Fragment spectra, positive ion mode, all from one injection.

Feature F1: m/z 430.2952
412.2853 58% "C26H38NO3+"
394.2737 7% "C26H36NO2+"
358.2338 6%
340.2271 7% "C22H30NO2+"
311.7352 6%
253.1948 9%
214.1073 100% "C10H16NO4+"
213.1627 6% "C16H21+"
182.1176 24% "C10H16NO2+"
170.1174 22% "C9H16NO2+"
128.8553 5%
121.1008 5% "C9H13+"
97.0653 5% "C6H9O+"
90.9766 5%
88.0639 5%
71.0621 6%
65.9919 4%
60.0605 6%
Result: C26H39NO4, [M+H]+: CCC(C)c1c(O)c(C(=O)C2C3C(C)CC(C)CC3C=CC2C2(C)OC2C)c(O)n1C or an isomer (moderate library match). It comes off at 1.6 min.

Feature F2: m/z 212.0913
212.0922 9% "C10H14NO4+ (precursor)"
195.0648 10% "C10H11O4+"
194.0809 6% "C10H12NO3+"
171.0989 7%
170.0808 28% "C8H12NO3+"
167.0699 8% "C9H11O3+"
165.0544 5% "C9H9O3+"
156.0651 5% "C7H10NO3+"
153.0544 15% "C8H9O3+"
151.0731 14%
149.0596 7% "C9H9O2+"
139.0387 8% "C7H7O3+"
135.0438 5% "C8H7O2+"
128.0340 11% "C5H6NO3+"
125.0595 13% "C7H9O2+"
85.0646 14% "C5H9O+"
70.0651 8% "C4H8N+"
57.0701 100% "C4H9+"
Result: Ion formula C10H14NO4+; adduct and structure open. It comes off at 1.6 min.

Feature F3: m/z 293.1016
293.1034 3% "C15H17O6+ (precursor)"
288.0513 4%
287.0423 4%
275.0909 33% "C15H15O5+"
270.0384 4%
269.0325 10%
258.0840 7%
257.0803 100% "C15H13O4+"
239.0693 7% "C15H11O3+"
231.1009 4% "C14H15O3+"
229.0858 22% "C14H13O3+"
213.0906 6% "C14H13O2+"
211.0752 4% "C14H11O2+"
201.0905 8% "C13H13O2+"
198.0670 3%
95.0855 3%
Result: Formula C15H16O6, ion [M+H]+. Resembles Altenuene (COc1cc(O)c2c(c1)C1=CC(O)C(O)CC1(C)OC2=O) but not peak for peak; possibly an isomer. It comes off at 1.6 min.

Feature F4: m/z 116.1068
116.1068 100% "C6H14NO+ (precursor)"
100.1119 1%
98.0963 9% "C6H12N+"
97.0646 3%
88.0754 2% "C4H10NO+"
87.0677 2%
73.0647 2% "C4H9O+"
72.0807 2% "C4H10N+"
71.0490 2% "C4H7O+"
70.0731 2%
70.0651 7% "C4H8N+"
69.0698 10% "C5H9+"
60.0445 1% "C2H6NO+"
59.0493 12% "C3H7O+"
57.0701 29% "C4H9+"
57.0338 3% "C3H5O+"
56.9650 2%
55.0545 2% "C4H7+"
Result: Ion formula C6H14NO+; adduct and structure open. It comes off at 1.6 min.

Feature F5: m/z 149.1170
149.1154 12% "C7H17O3+ (precursor)"
131.0490 14%
122.0598 12%
121.1006 6%
121.0646 47%
121.0285 10%
107.0852 8%
107.0489 13%
105.0697 5%
105.0334 9%
103.0541 18%
94.0649 5%
93.0697 24%
91.0540 10%
79.0542 11% "C6H7+"
73.0647 100% "C4H9O+"
59.0493 42% "C3H7O+"
55.0180 5% "C3H3O+"
Result: Likely formula C7H16O3 ([M+H]+, ion C7H17O3+). Likely class: Organooxygen compounds. It comes off at 1.6 min.

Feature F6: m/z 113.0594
113.0595 100% "C6H9O2+ (precursor)"
108.9580 2%
96.0806 9%
96.0079 5%
95.0853 4%
95.0490 9% "C6H7O+"
95.0127 3%
90.9475 7%
85.0646 5% "C5H9O+"
79.0541 5%
72.9370 13%
71.0491 9% "C4H7O+"
70.0287 7%
69.0699 7% "C5H9+"
69.0335 60% "C4H5O+"
68.0495 10%
67.0542 12% "C5H7+"
57.0338 2% "C3H5O+"
Result: Ion formula C6H9O2+; adduct and structure open. It comes off at 1.6 min.
Chance of each structure for C6H10O3 [M+H-H2O]+: (Hydroxyethyl)methacrylate, C=C(C)C(=O)OCCO, p=14%; none of these, p=86%

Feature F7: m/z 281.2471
263.2363 54% "C18H31O+"
245.2260 68% "C18H29+"
161.1322 28%
149.1323 30% "C11H17+"
147.1165 37% "C11H15+"
135.1165 29% "C10H15+"
133.1010 37% "C10H13+"
121.1010 30% "C9H13+"
111.1166 45% "C8H15+"
109.1010 43% "C8H13+"
97.1010 99% "C7H13+"
95.0853 75% "C7H11+"
83.0854 93% "C6H11+"
81.0698 68% "C6H9+"
69.0699 100% "C5H9+"
67.0543 32% "C5H7+"
57.0701 46% "C4H9+"
55.0545 40% "C4H7+"
Result: Ion formula C18H33O2+; adduct and structure open. Likely class: Fatty Acyls. It comes off at 1.7 min.

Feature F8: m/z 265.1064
265.1064 100% "C14H17O5+ (precursor)"
247.0957 17% "C14H15O4+"
241.0379 11%
219.0653 6% "C12H11O4+"
203.1063 53% "C13H15O2+"
191.1065 6% "C12H15O2+"
168.0778 97% "C9H12O3+•"
167.0698 6% "C9H11O3+"
139.0750 8% "C8H11O2+"
139.0388 45% "C7H7O3+"
135.0439 6% "C8H7O2+"
120.0807 6%
109.1011 7% "C8H13+"
97.1009 6% "C7H13+"
95.0854 11% "C7H11+"
83.0491 12% "C5H7O+"
81.0698 8% "C6H9+"
69.0699 7% "C5H9+"
Result: Ion formula C14H17O5+; adduct and structure open. It comes off at 1.7 min.

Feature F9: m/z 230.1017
213.0752 98% "C10H13O5+"
195.0648 68% "C10H11O4+"
188.0372 24%
177.0542 16% "C10H9O3+"
171.0652 11% "C8H11O4+"
167.0700 22% "C9H11O3+"
153.0543 78% "C8H9O3+"
151.0747 29% "C9H11O2+"
149.0595 17% "C9H9O2+"
135.0438 17% "C8H7O2+"
129.0545 10% "C6H9O3+"
125.0595 100% "C7H9O2+"
121.0646 20% "C8H9O+"
111.0438 11% "C6H7O2+"
109.1010 18% "C8H13+"
109.0643 9% "C7H9O+"
109.0520 11%
67.0543 13% "C5H7+"
Result: Ion formula C10H16NO5+; adduct and structure open. It comes off at 1.7 min.

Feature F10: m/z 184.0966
184.0962 100% "C9H14NO3+ (precursor)"
167.0700 35% "C9H11O3+"
166.0855 11% "C9H12NO2+"
149.0596 6% "C9H9O2+"
139.0751 49% "C8H11O2+"
125.0595 33% "C7H9O2+"
123.0802 11% "C8H11O+"
123.0438 14% "C7H7O2+"
121.1010 8%
121.0646 20% "C8H9O+"
111.0802 6% "C7H11O+"
111.0439 6% "C6H7O2+"
97.0646 11% "C6H9O+"
95.0490 12% "C6H7O+"
93.0698 21% "C7H9+"
84.9595 15%
81.0698 13% "C6H9+"
67.0542 6% "C5H7+"
Result: Ion formula C9H14NO3+; adduct and structure open. It comes off at 1.7 min.

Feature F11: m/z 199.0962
199.0960 100% "C10H15O4+ (precursor)"
182.0889 12%
181.0856 54% "C10H13O3+"
180.1015 28%
163.0749 43% "C10H11O2+"
154.0941 18%
153.0907 92% "C9H13O2+"
142.0496 45%
139.0751 29% "C8H11O2+"
139.0387 37% "C7H7O3+"
135.0802 14% "C9H11O+"
125.0594 35% "C7H9O2+"
125.0231 55% "C6H5O3+"
115.0387 15% "C5H7O3+"
111.0803 19% "C7H11O+"
111.0438 11% "C6H7O2+"
97.0282 13% "C5H5O2+"
83.0126 11% "C4H3O2+"
Result: Likely formula C10H14O4 ([M+H]+, ion C10H15O4+). It comes off at 1.7 min.

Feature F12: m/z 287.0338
287.0341 100% "C12H13Cl2N2O2+ (precursor)"
269.0809 8%
269.0237 24% "C12H11Cl2N2O+"
245.0238 56% "C10H11Cl2N2O+"
233.0474 10% "C12H10ClN2O+"
227.0133 19% "C10H9Cl2N2+"
191.0368 18% "C10H8ClN2+"
177.1020 19% "C10H13N2O+"
176.0943 13% "C10H12N2O+•"
172.0755 9% "C11H10NO+"
166.0414 12% "C9H9ClN+"
162.0786 8%
160.0754 8% "C10H10NO+"
145.0757 10% "C9H9N2+"
134.0837 14% "C8H10N2+•"
130.0649 12% "C9H8N+"
118.0649 92% "C8H8N+"
113.0595 76% "C6H9O2+"
Result: Best ion formula, uncertain: C12H13Cl2N2O2+. It comes off at 1.7 min.

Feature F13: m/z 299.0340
299.0341 100% "C13H13Cl2N2O2+ (precursor)"
281.0235 6% "C13H11Cl2N2O+"
258.0061 7%
257.0236 43% "C11H11Cl2N2O+"
221.0467 5% "C11H10ClN2O+"
220.0520 5% "C12H11ClNO+"
189.1023 2% "C11H13N2O+"
185.0707 2% "C11H9N2O+"
179.0424 2%
179.0259 2% "C10H8ClO+"
178.0414 24% "C10H9ClN+"
172.0755 4% "C11H10NO+"
148.0753 3% "C9H10NO+"
145.0756 2% "C9H9N2+"
143.0726 4%
131.0490 4% "C9H7O+"
130.0649 23% "C9H8N+"
81.0697 2% "C6H9+"
Result: Ion formula C13H13Cl2N2O2+; adduct and structure open. It comes off at 1.7 min.

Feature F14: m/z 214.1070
214.1069 22% "C10H16NO4+ (precursor)"
195.0649 6%
173.1000 5%
172.0965 100% "C8H14NO3+"
167.0699 5% "C9H11O3+"
154.0858 3%
153.0543 11% "C8H9O3+"
151.0740 6%
149.9402 4%
149.0595 4% "C9H9O2+"
139.0741 3%
139.0388 6% "C7H7O3+"
125.0595 9% "C7H9O2+"
95.0853 3%
86.0962 9%
85.0646 7% "C5H9O+"
69.0699 3%
57.0701 11% "C4H9+"
Result: Ion formula C10H16NO4+; adduct and structure open. It comes off at 1.8 min.

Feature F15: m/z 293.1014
293.1019 4% "C15H17O6+ (precursor)"
287.0429 4%
275.0909 30% "C15H15O5+"
270.0387 4%
269.0323 10%
258.0836 8%
257.0803 100% "C15H13O4+"
239.0699 7% "C15H11O3+"
231.1004 4% "C14H15O3+"
229.0857 21% "C14H13O3+"
213.0906 5% "C14H13O2+"
211.0753 4% "C14H11O2+"
201.0906 7% "C13H13O2+"
135.0436 4%
69.0335 3% "C4H5O+"
Result: Level 3: C15H16O6 | [M+H]+ | Altenuene or isomer | COc1cc(O)c2c(c1)C1=CC(O)C(O)CC1(C)OC2=O. It comes off at 1.8 min.

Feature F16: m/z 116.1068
116.1068 100% "C6H14NO+ (precursor)"
99.0802 2% "C6H11O+"
98.0963 22% "C6H12N+"
97.0646 2%
88.0756 2% "C4H10NO+"
81.0697 11% "C6H9+"
79.0542 2%
73.0648 1% "C4H9O+"
71.0855 2% "C5H11+"
71.0491 3% "C4H7O+"
70.0651 6% "C4H8N+"
69.0699 7% "C5H9+"
59.0492 2% "C3H7O+"
57.0701 25% "C4H9+"
57.0337 2% "C3H5O+"
56.9650 2%
56.0497 2% "C3H6N+"
55.0545 3% "C4H7+"
Result: Ion formula C6H14NO+; adduct and structure open. It comes off at 1.8 min.

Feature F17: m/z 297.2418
279.2310 100% "C18H31O2+"
275.0505 40%
249.1065 71%
237.1070 38%
205.0804 42%
173.0539 28%
135.1163 26% "C10H15+"
123.1167 27% "C9H15+"
121.1011 32% "C9H13+"
109.1011 42% "C8H13+"
99.0803 59% "C6H11O+"
97.1012 31% "C7H13+"
95.0854 64% "C7H11+"
83.0853 27% "C6H11+"
81.0698 73% "C6H9+"
71.0856 52% "C5H11+"
69.0698 29% "C5H9+"
67.0542 38% "C5H7+"
Result: Ion formula C18H33O3+; adduct and structure open. It comes off at 1.8 min.

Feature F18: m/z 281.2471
263.2365 37% "C18H31O+"
245.2260 61% "C18H29+"
147.1167 28% "C11H15+"
133.1011 34% "C10H13+"
123.1166 27% "C9H15+"
121.1009 28% "C9H13+"
119.0854 27% "C9H11+"
111.1166 39% "C8H15+"
109.1011 44% "C8H13+"
107.0855 25% "C8H11+"
97.1011 100% "C7H13+"
95.0854 69% "C7H11+"
83.0854 85% "C6H11+"
81.0698 61% "C6H9+"
69.0699 99% "C5H9+"
67.0543 34% "C5H7+"
57.0701 38% "C4H9+"
55.0545 43% "C4H7+"
Result: Ion formula C18H33O2+; adduct and structure open. It comes off at 1.8 min.

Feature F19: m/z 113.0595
113.0595 100% "C6H9O2+ (precursor)"
108.9580 3%
96.0806 8%
96.0078 5%
95.0854 4%
95.0490 8% "C6H7O+"
95.0125 2%
90.9475 8%
85.0646 5% "C5H9O+"
79.0541 6%
72.9370 12%
71.0491 8% "C4H7O+"
70.0287 8%
69.0699 5% "C5H9+"
69.0335 60% "C4H5O+"
68.0495 9%
67.0543 13% "C5H7+"
57.0336 2% "C3H5O+"
Result: Ion formula C6H9O2+; adduct and structure open. It comes off at 1.8 min.
Chance of each structure for C6H10O3 [M+H-H2O]+: (Hydroxyethyl)methacrylate, C=C(C)C(=O)OCCO, p=14%; none of these, p=86%

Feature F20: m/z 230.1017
213.0749 78% "C10H13O5+"
195.0651 61% "C10H11O4+"
184.0269 18%
183.0220 40%
172.0060 51%
167.0693 26% "C9H11O3+"
153.0544 77% "C8H9O3+"
151.0751 30% "C9H11O2+"
149.0594 19% "C9H9O2+"
135.0438 28% "C8H7O2+"
125.0595 100% "C7H9O2+"
121.0645 17% "C8H9O+"
111.0440 21% "C6H7O2+"
109.1010 44% "C8H13+"
95.0854 17% "C7H11+"
83.0491 16% "C5H7O+"
67.0543 33% "C5H7+"
57.0336 16% "C3H5O+"
Result: Likely formula C10H12O5 ([M+NH4]+, ion C10H16NO5+). It comes off at 1.9 min.

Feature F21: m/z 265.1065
265.1067 90% "C14H17O5+ (precursor)"
247.0959 15% "C14H15O4+"
241.0378 16%
223.0275 6%
219.0665 6%
203.1063 43% "C13H15O2+"
168.0777 100% "C9H12O3+•"
167.0700 8% "C9H11O3+"
139.0750 7% "C8H11O2+"
139.0388 43% "C7H7O3+"
135.0439 6% "C8H7O2+"
109.1009 7% "C8H13+"
95.0854 9% "C7H11+"
83.0854 6% "C6H11+"
83.0490 12% "C5H7O+"
81.0698 9% "C6H9+"
72.0807 16%
69.0699 6% "C5H9+"
Result: Ion formula C14H17O5+; adduct and structure open. It comes off at 1.9 min.

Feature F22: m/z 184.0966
184.0962 100% "C9H14NO3+ (precursor)"
167.0699 43% "C9H11O3+"
166.0856 11% "C9H12NO2+"
149.0594 10% "C9H9O2+"
139.0751 55% "C8H11O2+"
139.0389 10% "C7H7O3+"
125.0595 37% "C7H9O2+"
123.0802 12% "C8H11O+"
123.0437 8% "C7H7O2+"
121.1009 9%
121.0646 28% "C8H9O+"
111.0439 6% "C6H7O2+"
97.0647 15% "C6H9O+"
95.0490 6% "C6H7O+"
93.0697 28% "C7H9+"
84.9595 16%
81.0697 12% "C6H9+"
79.0541 7% "C6H7+"
Result: Ion formula C9H14NO3+; adduct and structure open. It comes off at 1.9 min.

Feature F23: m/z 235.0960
235.0965 76% "C13H15O4+ (precursor)"
217.0854 100% "C13H13O3+"
207.0649 17% "C11H11O4+"
193.0834 15%
191.0700 29% "C11H11O3+"
189.1270 12%
189.0908 36% "C12H13O2+"
185.0956 13%
185.0593 14% "C12H9O2+"
175.1112 20%
175.0749 32% "C11H11O2+"
161.0959 25% "C11H13O+"
159.1166 16%
157.1007 14% "C12H13+"
153.0907 20% "C9H13O2+"
139.0388 12% "C7H7O3+"
135.0802 11% "C9H11O+"
119.0854 13% "C9H11+"
Result: Ion formula C13H15O4+; adduct and structure open. It comes off at 1.9 min.

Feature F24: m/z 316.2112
316.2109 48% "C16H30NO5+ (precursor)"
128.1068 4%
123.1166 24% "C9H15+"
115.0387 4% "C5H7O3+"
102.0912 100% "C5H12NO+"
81.0697 5% "C6H9+"
62.0602 6% "C2H8NO+"
Result: Likely formula C16H29NO5 ([M+H]+, ion C16H30NO5+). It comes off at 1.9 min.
Chance of each structure for C16H29NO5 [M+H]+: COC(=O)CCC(=O)OCCN1C(C)(C)CC(O)CC1(C)C, p=11%; CC1(C)CC(OC(=O)CCCC(=O)O)CC(C)(C)N1CCO (in silico), p=3%; COC(=O)CCC(=O)OC1CC(C)(C)N(CCO)C(C)(C)C1 (in silico), p=3%; none of these, p=83%

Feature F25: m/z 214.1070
214.1070 23% "C10H16NO4+ (precursor)"
173.1000 4%
172.0965 100% "C8H14NO3+"
154.0859 5% "C8H12NO2+"
153.0544 3%
151.0741 4%
149.9401 5%
139.0388 9% "C7H7O3+"
135.0438 4%
119.0490 5% "C8H7O+"
107.0489 11% "C7H7O+"
95.0853 3%
95.0490 7% "C6H7O+"
86.0962 9% "C5H12N+"
85.0647 7% "C5H9O+"
81.0698 4%
79.0541 5% "C6H7+"
57.0701 11% "C4H9+"
Result: Ion formula C10H16NO4+; adduct and structure open. It comes off at 1.9 min.

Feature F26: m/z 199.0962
199.0961 85% "C10H15O4+ (precursor)"
182.0889 11%
181.0856 58% "C10H13O3+"
180.1015 27%
163.0750 31% "C10H11O2+"
154.0941 17%
153.0907 100% "C9H13O2+"
142.0496 43%
139.0751 31% "C8H11O2+"
139.0387 38% "C7H7O3+"
135.0802 17% "C9H11O+"
125.0595 38% "C7H9O2+"
125.0231 53% "C6H5O3+"
121.0646 13% "C8H9O+"
115.0388 16% "C5H7O3+"
111.0802 18% "C7H11O+"
97.0282 14% "C5H5O2+"
93.0697 13% "C7H9+"
Result: Likely formula C10H14O4 ([M+H]+, ion C10H15O4+). It comes off at 2.0 min.

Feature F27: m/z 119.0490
119.0490 53% "C8H7O+ (precursor)"
95.0489 4%
92.0574 4%
92.0493 27%
91.0541 100% "C7H7+"
65.0386 8% "C5H5+"
Result: Ion formula C8H7O+; adduct and structure open. It comes off at 2.0 min.

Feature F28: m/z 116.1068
116.1068 100% "C6H14NO+ (precursor)"
99.0803 2% "C6H11O+"
98.0963 20% "C6H12N+"
98.0599 1%
88.0755 2% "C4H10NO+"
87.0677 1%
81.0698 10% "C6H9+"
79.0542 2%
73.0647 2% "C4H9O+"
71.0854 2% "C5H11+"
71.0491 3% "C4H7O+"
70.0731 2%
70.0651 6% "C4H8N+"
69.0699 8% "C5H9+"
57.0701 24% "C4H9+"
57.0337 3% "C3H5O+"
56.0497 2% "C3H6N+"
55.0544 2% "C4H7+"
Result: Ion formula C6H14NO+; adduct and structure open. It comes off at 2.0 min.

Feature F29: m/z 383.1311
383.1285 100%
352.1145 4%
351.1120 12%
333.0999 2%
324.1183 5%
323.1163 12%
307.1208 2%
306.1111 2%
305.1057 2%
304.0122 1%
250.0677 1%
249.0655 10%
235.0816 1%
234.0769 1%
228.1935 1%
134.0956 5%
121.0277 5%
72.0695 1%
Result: Unassigned. It comes off at 2.0 min.

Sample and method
Sample origin: Alternaria
Instrument: Q Exactive
Time: 3 weeks
Extract: ethyl acetate
Method: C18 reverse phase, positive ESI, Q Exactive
Material: fungal culture extract
Project: Chemical and Genetic Fungal Diversity
